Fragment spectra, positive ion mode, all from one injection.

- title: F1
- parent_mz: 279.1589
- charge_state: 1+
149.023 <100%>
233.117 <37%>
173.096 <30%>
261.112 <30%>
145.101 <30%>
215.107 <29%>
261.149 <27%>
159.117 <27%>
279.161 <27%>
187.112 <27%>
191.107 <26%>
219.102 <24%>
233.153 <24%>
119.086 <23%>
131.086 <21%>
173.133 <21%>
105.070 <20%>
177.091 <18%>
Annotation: C16H23O4+; most likely C16H22O4 as [M+H]+. No structure assigned. Confidence 0.97. Retention 0.1 min.
Chance of each structure for C16H22O4 [M+H]+: 0.45 Dibutyl phthalate, CCCCOC(=O)c1ccccc1C(=O)OCCCC; 0.55 other
Peak assignments: m/z 279.161 C16H23O4+ precursor; m/z 261.149 C16H21O3+ (H2O lost); m/z 233.117 C14H17O3+ (C2H6O lost); m/z 219.102 C13H15O3+ (C3H8O lost); m/z 215.107 C14H15O2+ (C2H8O2 lost); m/z 191.107 C12H15O2+ (C4H8O2 lost); m/z 187.112 C13H15O+ (C3H8O3 lost); m/z 177.091 C11H13O2+; m/z 173.133 C13H17+; m/z 173.096 C12H13O+; m/z 159.117 C12H15+; m/z 149.023 C8H5O3+; m/z 145.101 C11H13+; m/z 131.086 C10H11+; m/z 119.086 C9H11+; m/z 105.070 C8H9+

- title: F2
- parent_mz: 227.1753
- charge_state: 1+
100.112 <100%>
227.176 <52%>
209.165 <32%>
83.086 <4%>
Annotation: The ion is C12H23N2O2+. Confidence 1.00. Retention 0.3 min.
Peak assignments: m/z 227.176 C12H23N2O2+ precursor; m/z 209.165 C12H21N2O+ (H2O lost); m/z 100.112 C6H14N+; m/z 83.086 C6H11+

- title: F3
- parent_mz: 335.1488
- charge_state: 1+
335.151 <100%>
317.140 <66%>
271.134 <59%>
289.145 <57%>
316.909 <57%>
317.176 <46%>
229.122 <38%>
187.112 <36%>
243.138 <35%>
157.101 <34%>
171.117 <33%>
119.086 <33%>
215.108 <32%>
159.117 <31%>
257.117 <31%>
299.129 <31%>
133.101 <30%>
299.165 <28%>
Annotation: Unassigned. Retention 0.4 min.

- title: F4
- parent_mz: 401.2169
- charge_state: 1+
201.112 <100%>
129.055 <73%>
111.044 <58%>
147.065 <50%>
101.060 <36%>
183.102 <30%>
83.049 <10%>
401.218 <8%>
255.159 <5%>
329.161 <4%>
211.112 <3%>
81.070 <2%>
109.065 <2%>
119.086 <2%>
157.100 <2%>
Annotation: The ion is C20H33O8+. Confidence 1.00. Retention 0.4 min.
Peak assignments: m/z 401.218 C20H33O8+ precursor; m/z 255.159 C14H23O4+; m/z 201.112 C10H17O4+; m/z 183.102 C10H15O3+; m/z 147.065 C6H11O4+; m/z 129.055 C6H9O3+; m/z 111.044 C6H7O2+; m/z 101.060 C5H9O2+; m/z 83.049 C5H7O+

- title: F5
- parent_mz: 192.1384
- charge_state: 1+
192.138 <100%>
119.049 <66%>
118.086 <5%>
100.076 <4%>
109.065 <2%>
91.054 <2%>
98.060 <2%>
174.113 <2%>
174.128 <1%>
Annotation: The ion is C12H18NO+. Confidence 1.00. Retention 0.6 min.
Peak assignments: m/z 192.138 C12H18NO+ precursor; m/z 119.049 C8H7O+ (C4H11N lost); m/z 100.076 C5H10NO+ (C7H8 lost)

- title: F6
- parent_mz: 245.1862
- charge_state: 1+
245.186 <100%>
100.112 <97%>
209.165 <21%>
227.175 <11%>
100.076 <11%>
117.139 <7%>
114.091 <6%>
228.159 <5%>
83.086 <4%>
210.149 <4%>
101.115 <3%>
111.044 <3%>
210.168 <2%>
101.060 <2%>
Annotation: The ion is C12H25N2O3+. Confidence 1.00. Retention 0.7 min.
Peak assignments: m/z 245.186 C12H25N2O3+ precursor; m/z 228.159 C12H22NO3+ (NH3 lost); m/z 227.175 C12H23N2O2+ (H2O lost); m/z 210.149 C12H20NO2+ (H2O + NH3 lost); m/z 209.165 C12H21N2O+ (2 H2O lost); m/z 117.139 C6H17N2+; m/z 114.091 C6H12NO+; m/z 100.112 C6H14N+; m/z 100.076 C5H10NO+; m/z 83.086 C6H11+

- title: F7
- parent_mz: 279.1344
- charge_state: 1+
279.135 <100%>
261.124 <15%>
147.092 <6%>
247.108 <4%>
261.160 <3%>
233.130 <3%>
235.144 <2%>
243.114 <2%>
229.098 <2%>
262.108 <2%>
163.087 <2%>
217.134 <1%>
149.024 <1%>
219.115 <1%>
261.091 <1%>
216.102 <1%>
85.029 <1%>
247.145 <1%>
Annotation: C14H19N2O4+; most likely C14H18N2O4 as [M+H]+. No structure assigned. Confidence 0.77. Retention 0.7 min.
Peak assignments: m/z 279.135 C14H19N2O4+ precursor; m/z 262.108 C14H16NO4+ (NH3 lost); m/z 261.124 C14H17N2O3+ (H2O lost); m/z 247.108 C13H15N2O3+ (CH4O lost); m/z 235.144 C13H19N2O2+ (CO2 lost); m/z 233.130 C13H17N2O2+ (CH2O2 lost); m/z 229.098 C13H13N2O2+ (CH6O2 lost); m/z 217.134 C13H17N2O+ (CH2O3 lost); m/z 216.102 C13H14NO2+ (CH5NO2 lost); m/z 163.087 C9H11N2O+; m/z 149.024 C8H5O3+; m/z 147.092 C9H11N2+; m/z 85.029 C4H5O2+

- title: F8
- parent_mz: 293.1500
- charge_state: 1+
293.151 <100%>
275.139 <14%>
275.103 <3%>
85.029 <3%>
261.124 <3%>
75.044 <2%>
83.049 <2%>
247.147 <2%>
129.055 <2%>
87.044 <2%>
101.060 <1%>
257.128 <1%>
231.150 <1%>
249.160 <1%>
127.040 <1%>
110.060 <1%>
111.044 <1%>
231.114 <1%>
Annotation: Ion formula probably C15H21N2O4+. Confidence 0.84. Retention 0.8 min.
Peak assignments: m/z 293.151 C15H21N2O4+ precursor; m/z 275.139 C15H19N2O3+ (H2O lost); m/z 261.124 C14H17N2O3+ (CH4O lost); m/z 257.128 C15H17N2O2+ (2 H2O lost); m/z 249.160 C14H21N2O2+ (CO2 lost); m/z 231.150 C14H19N2O+ (CH2O3 lost); m/z 231.114 C13H15N2O2+ (C2H6O2 lost); m/z 129.055 C6H9O3+; m/z 127.040 C6H7O3+; m/z 111.044 C6H7O2+; m/z 110.060 C6H8NO+; m/z 101.060 C5H9O2+; m/z 87.044 C4H7O2+; m/z 85.029 C4H5O2+; m/z 83.049 C5H7O+; m/z 75.044 C3H7O2+

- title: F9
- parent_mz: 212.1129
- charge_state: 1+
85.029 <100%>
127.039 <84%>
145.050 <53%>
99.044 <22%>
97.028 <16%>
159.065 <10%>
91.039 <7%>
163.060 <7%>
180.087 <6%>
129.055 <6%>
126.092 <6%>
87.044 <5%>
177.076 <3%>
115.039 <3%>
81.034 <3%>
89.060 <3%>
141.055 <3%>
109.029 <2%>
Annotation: C7H18NO6+; most likely C7H14O6 as [M+NH4]+. No structure assigned. Confidence 0.99. Retention 0.8 min.
Peak assignments: m/z 180.087 C6H14NO5+ (CH4O lost); m/z 163.060 C6H11O5+ (CH7NO lost); m/z 159.065 C7H11O4+ (2 H2O + NH3 lost); m/z 145.050 C6H9O4+ (CH9NO2 lost); m/z 129.055 C6H9O3+ (CH9NO3 lost); m/z 127.039 C6H7O3+ (CH11NO3 lost); m/z 99.044 C5H7O2+; m/z 97.028 C5H5O2+; m/z 91.039 C3H7O3+; m/z 87.044 C4H7O2+; m/z 85.029 C4H5O2+

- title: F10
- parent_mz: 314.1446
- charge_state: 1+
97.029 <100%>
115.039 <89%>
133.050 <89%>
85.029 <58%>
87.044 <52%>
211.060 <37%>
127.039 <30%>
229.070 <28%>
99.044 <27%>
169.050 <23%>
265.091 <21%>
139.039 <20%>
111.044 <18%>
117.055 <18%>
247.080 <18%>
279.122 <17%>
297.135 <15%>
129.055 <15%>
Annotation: C11H24NO9+; most likely C11H20O9 as [M+NH4]+. No structure assigned. Class: Organooxygen compounds. Confidence 0.97. Retention 0.9 min.
Peak assignments: m/z 247.080 C10H15O7+ (CH9NO2 lost); m/z 229.070 C10H13O6+ (CH11NO3 lost); m/z 211.060 C10H11O5+; m/z 169.050 C8H9O4+; m/z 139.039 C7H7O3+; m/z 133.050 C5H9O4+; m/z 129.055 C6H9O3+; m/z 127.039 C6H7O3+; m/z 117.055 C5H9O3+; m/z 115.039 C5H7O3+; m/z 111.044 C6H7O2+; m/z 99.044 C5H7O2+; m/z 97.029 C5H5O2+; m/z 87.044 C4H7O2+; m/z 85.029 C4H5O2+

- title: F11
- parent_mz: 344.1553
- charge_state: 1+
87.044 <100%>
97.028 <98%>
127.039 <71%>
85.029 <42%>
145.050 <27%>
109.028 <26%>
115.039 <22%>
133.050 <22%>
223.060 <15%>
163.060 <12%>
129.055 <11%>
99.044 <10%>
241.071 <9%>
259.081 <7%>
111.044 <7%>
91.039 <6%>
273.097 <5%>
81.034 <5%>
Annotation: C12H26NO10+; most likely C12H22O10 as [M+NH4]+. No structure assigned. Class: Organooxygen compounds. Confidence 1.00. Retention 0.9 min.
Peak assignments: m/z 273.097 C12H17O7+ (H9NO3 lost); m/z 259.081 C11H15O7+ (CH11NO3 lost); m/z 241.071 C11H13O6+; m/z 163.060 C6H11O5+; m/z 145.050 C6H9O4+; m/z 133.050 C5H9O4+; m/z 129.055 C6H9O3+; m/z 127.039 C6H7O3+; m/z 115.039 C5H7O3+; m/z 111.044 C6H7O2+; m/z 109.028 C6H5O2+; m/z 99.044 C5H7O2+; m/z 97.028 C5H5O2+; m/z 91.039 C3H7O3+; m/z 87.044 C4H7O2+; m/z 85.029 C4H5O2+; m/z 81.034 C5H5O+

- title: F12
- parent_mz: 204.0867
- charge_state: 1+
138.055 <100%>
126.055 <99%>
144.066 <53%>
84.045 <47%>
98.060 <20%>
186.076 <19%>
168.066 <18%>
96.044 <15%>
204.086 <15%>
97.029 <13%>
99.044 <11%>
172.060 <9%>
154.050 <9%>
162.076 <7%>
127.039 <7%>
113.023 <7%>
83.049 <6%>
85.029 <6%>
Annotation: The ion is C8H14NO5+. May be an in-source fragment. Confidence 1.00. Retention 0.9 min.
Peak assignments: m/z 204.086 C8H14NO5+ precursor; m/z 186.076 C8H12NO4+ (H2O lost); m/z 172.060 C7H10NO4+ (CH4O lost); m/z 168.066 C8H10NO3+ (2 H2O lost); m/z 162.076 C6H12NO4+ (C2H2O lost); m/z 154.050 C7H8NO3+ (CH6O2 lost); m/z 144.066 C6H10NO3+ (C2H4O2 lost); m/z 138.055 C7H8NO2+ (CH6O3 lost); m/z 127.039 C6H7O3+ (C2H7NO2 lost); m/z 126.055 C6H8NO2+ (C2H6O3 lost); m/z 113.023 C5H5O3+ (C3H9NO2 lost); m/z 99.044 C5H7O2+; m/z 98.060 C5H8NO+; m/z 97.029 C5H5O2+; m/z 96.044 C5H6NO+; m/z 85.029 C4H5O2+; m/z 84.045 C4H6NO+; m/z 83.049 C5H7O+

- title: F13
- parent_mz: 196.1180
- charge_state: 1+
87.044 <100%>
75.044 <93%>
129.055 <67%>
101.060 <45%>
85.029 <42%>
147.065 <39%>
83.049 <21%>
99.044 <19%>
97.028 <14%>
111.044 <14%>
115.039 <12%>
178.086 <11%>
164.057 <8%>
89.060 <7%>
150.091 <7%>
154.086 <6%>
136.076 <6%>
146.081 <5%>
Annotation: The ion is C7H18NO5+. Confidence 1.00. Retention 0.9 min.
Peak assignments: m/z 147.065 C6H11O4+ (CH7NO lost); m/z 129.055 C6H9O3+ (CH9NO2 lost); m/z 115.039 C5H7O3+ (C2H11NO2 lost); m/z 111.044 C6H7O2+ (CH11NO3 lost); m/z 101.060 C5H9O2+ (C2H9NO3 lost); m/z 99.044 C5H7O2+ (C2H11NO3 lost); m/z 97.028 C5H5O2+ (C2H13NO3 lost); m/z 89.060 C4H9O2+; m/z 87.044 C4H7O2+; m/z 85.029 C4H5O2+; m/z 83.049 C5H7O+; m/z 75.044 C3H7O2+

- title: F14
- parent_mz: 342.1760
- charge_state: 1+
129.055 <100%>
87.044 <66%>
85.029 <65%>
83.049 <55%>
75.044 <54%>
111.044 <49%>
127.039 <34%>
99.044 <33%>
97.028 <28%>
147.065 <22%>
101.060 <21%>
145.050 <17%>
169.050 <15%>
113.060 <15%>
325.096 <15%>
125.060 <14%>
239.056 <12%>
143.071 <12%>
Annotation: C13H28NO9+; most likely C13H24O9 as [M+NH4]+. No structure assigned. Confidence 0.99. Retention 0.9 min.
Peak assignments: m/z 169.050 C8H9O4+; m/z 147.065 C6H11O4+; m/z 145.050 C6H9O4+; m/z 143.071 C7H11O3+; m/z 129.055 C6H9O3+; m/z 127.039 C6H7O3+; m/z 125.060 C7H9O2+; m/z 113.060 C6H9O2+; m/z 111.044 C6H7O2+; m/z 101.060 C5H9O2+; m/z 99.044 C5H7O2+; m/z 97.028 C5H5O2+; m/z 87.044 C4H7O2+; m/z 85.029 C4H5O2+; m/z 83.049 C5H7O+; m/z 75.044 C3H7O2+

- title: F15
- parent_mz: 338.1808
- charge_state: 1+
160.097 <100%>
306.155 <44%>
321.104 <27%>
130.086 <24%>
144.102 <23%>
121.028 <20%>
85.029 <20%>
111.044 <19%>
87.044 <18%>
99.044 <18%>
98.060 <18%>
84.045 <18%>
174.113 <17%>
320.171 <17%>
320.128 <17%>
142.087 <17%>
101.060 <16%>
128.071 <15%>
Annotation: The ion is C14H28NO8+. Confidence 1.00. Retention 0.9 min.
Peak assignments: m/z 320.171 C14H26NO7+ (H2O lost); m/z 306.155 C13H24NO7+ (CH4O lost); m/z 174.113 C8H16NO3+; m/z 160.097 C7H14NO3+; m/z 144.102 C7H14NO2+; m/z 142.087 C7H12NO2+; m/z 130.086 C6H12NO2+; m/z 128.071 C6H10NO2+; m/z 121.028 C7H5O2+; m/z 111.044 C6H7O2+; m/z 101.060 C5H9O2+; m/z 99.044 C5H7O2+; m/z 98.060 C5H8NO+; m/z 87.044 C4H7O2+; m/z 85.029 C4H5O2+; m/z 84.045 C4H6NO+

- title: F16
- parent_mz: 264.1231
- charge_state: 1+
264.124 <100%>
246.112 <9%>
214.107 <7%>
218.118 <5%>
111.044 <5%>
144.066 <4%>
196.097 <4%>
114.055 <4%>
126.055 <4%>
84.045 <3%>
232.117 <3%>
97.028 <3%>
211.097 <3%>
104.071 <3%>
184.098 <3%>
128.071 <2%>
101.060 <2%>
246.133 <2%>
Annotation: The ion is C14H18NO4+. Confidence 0.97. Retention 1.0 min.
Peak assignments: m/z 264.124 C14H18NO4+ precursor; m/z 246.112 C14H16NO3+ (H2O lost); m/z 218.118 C13H16NO2+ (CH2O2 lost); m/z 214.107 C10H16NO4+ (C4H2 lost); m/z 211.097 C11H15O4+ (C3H3N lost); m/z 196.097 C10H14NO3+ (C4H4O lost); m/z 184.098 C9H14NO3+ (C5H4O lost); m/z 144.066 C6H10NO3+; m/z 128.071 C6H10NO2+; m/z 126.055 C6H8NO2+; m/z 114.055 C5H8NO2+; m/z 111.044 C6H7O2+; m/z 104.071 C4H10NO2+; m/z 101.060 C5H9O2+; m/z 97.028 C5H5O2+; m/z 84.045 C4H6NO+

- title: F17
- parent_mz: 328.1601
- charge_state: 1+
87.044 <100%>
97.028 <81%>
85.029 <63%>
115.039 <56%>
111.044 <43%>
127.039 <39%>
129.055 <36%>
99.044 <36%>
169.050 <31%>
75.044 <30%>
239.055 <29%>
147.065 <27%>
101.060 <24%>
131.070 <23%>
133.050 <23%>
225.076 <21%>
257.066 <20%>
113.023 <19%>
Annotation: C12H26NO9+; most likely C12H22O9 as [M+NH4]+. No structure assigned. Confidence 0.97. Retention 1.0 min.
Peak assignments: m/z 225.076 C11H13O5+; m/z 169.050 C8H9O4+; m/z 147.065 C6H11O4+; m/z 133.050 C5H9O4+; m/z 131.070 C6H11O3+; m/z 129.055 C6H9O3+; m/z 127.039 C6H7O3+; m/z 115.039 C5H7O3+; m/z 113.023 C5H5O3+; m/z 111.044 C6H7O2+; m/z 101.060 C5H9O2+; m/z 99.044 C5H7O2+; m/z 97.028 C5H5O2+; m/z 87.044 C4H7O2+; m/z 85.029 C4H5O2+; m/z 75.044 C3H7O2+

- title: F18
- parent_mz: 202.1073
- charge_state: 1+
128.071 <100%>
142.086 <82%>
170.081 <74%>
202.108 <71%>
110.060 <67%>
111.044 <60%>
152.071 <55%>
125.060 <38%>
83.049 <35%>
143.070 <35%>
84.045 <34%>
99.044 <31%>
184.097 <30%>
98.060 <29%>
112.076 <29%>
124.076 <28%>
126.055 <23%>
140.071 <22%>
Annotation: The ion is C9H16NO4+. Confidence 1.00. Retention 1.0 min.
Peak assignments: m/z 202.108 C9H16NO4+ precursor; m/z 184.097 C9H14NO3+ (H2O lost); m/z 170.081 C8H12NO3+ (CH4O lost); m/z 152.071 C8H10NO2+ (CH6O2 lost); m/z 143.070 C7H11O3+ (C2H5NO lost); m/z 142.086 C7H12NO2+ (C2H4O2 lost); m/z 140.071 C7H10NO2+ (C2H6O2 lost); m/z 128.071 C6H10NO2+ (C3H6O2 lost); m/z 126.055 C6H8NO2+ (C3H8O2 lost); m/z 125.060 C7H9O2+ (C2H7NO2 lost); m/z 124.076 C7H10NO+ (C2H6O3 lost); m/z 112.076 C6H10NO+ (C3H6O3 lost); m/z 111.044 C6H7O2+ (C3H9NO2 lost); m/z 110.060 C6H8NO+ (C3H8O3 lost); m/z 99.044 C5H7O2+; m/z 98.060 C5H8NO+; m/z 84.045 C4H6NO+; m/z 83.049 C5H7O+

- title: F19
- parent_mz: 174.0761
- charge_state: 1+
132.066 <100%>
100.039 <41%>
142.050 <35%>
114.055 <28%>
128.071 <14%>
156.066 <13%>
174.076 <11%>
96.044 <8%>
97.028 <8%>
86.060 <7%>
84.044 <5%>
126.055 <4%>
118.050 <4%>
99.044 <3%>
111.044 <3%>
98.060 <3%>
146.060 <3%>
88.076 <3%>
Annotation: C7H12NO4+; most likely C7H11NO4 as [M+H]+. No structure assigned. Confidence 0.91. Retention 1.0 min.
Peak assignments: m/z 174.076 C7H12NO4+ precursor; m/z 156.066 C7H10NO3+ (H2O lost); m/z 142.050 C6H8NO3+ (CH4O lost); m/z 132.066 C5H10NO3+ (C2H2O lost); m/z 128.071 C6H10NO2+ (CH2O2 lost); m/z 126.055 C6H8NO2+ (CH4O2 lost); m/z 114.055 C5H8NO2+ (C2H4O2 lost); m/z 100.039 C4H6NO2+ (C3H6O2 lost); m/z 97.028 C5H5O2+ (C2H7NO2 lost); m/z 96.044 C5H6NO+ (C2H6O3 lost); m/z 86.060 C4H8NO+ (C3H4O3 lost); m/z 84.044 C4H6NO+ (C3H6O3 lost)

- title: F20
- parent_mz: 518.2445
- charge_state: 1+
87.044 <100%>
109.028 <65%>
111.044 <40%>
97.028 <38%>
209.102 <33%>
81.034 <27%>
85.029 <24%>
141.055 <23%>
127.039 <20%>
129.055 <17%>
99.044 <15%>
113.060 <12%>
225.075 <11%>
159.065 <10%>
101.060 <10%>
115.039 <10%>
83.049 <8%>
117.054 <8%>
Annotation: C20H40NO14+; most likely C20H36O14 as [M+NH4]+. No structure assigned. Confidence 0.98. Retention 1.0 min.
Peak assignments: m/z 225.075 C11H13O5+; m/z 209.102 C8H17O6+; m/z 159.065 C7H11O4+; m/z 141.055 C7H9O3+; m/z 129.055 C6H9O3+; m/z 127.039 C6H7O3+; m/z 117.054 C5H9O3+; m/z 115.039 C5H7O3+; m/z 113.060 C6H9O2+; m/z 111.044 C6H7O2+; m/z 109.028 C6H5O2+; m/z 101.060 C5H9O2+; m/z 99.044 C5H7O2+; m/z 97.028 C5H5O2+; m/z 87.044 C4H7O2+; m/z 85.029 C4H5O2+; m/z 83.049 C5H7O+; m/z 81.034 C5H5O+

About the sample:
Source given for the study: environmental samples
Acquired on: Q Exactive
Study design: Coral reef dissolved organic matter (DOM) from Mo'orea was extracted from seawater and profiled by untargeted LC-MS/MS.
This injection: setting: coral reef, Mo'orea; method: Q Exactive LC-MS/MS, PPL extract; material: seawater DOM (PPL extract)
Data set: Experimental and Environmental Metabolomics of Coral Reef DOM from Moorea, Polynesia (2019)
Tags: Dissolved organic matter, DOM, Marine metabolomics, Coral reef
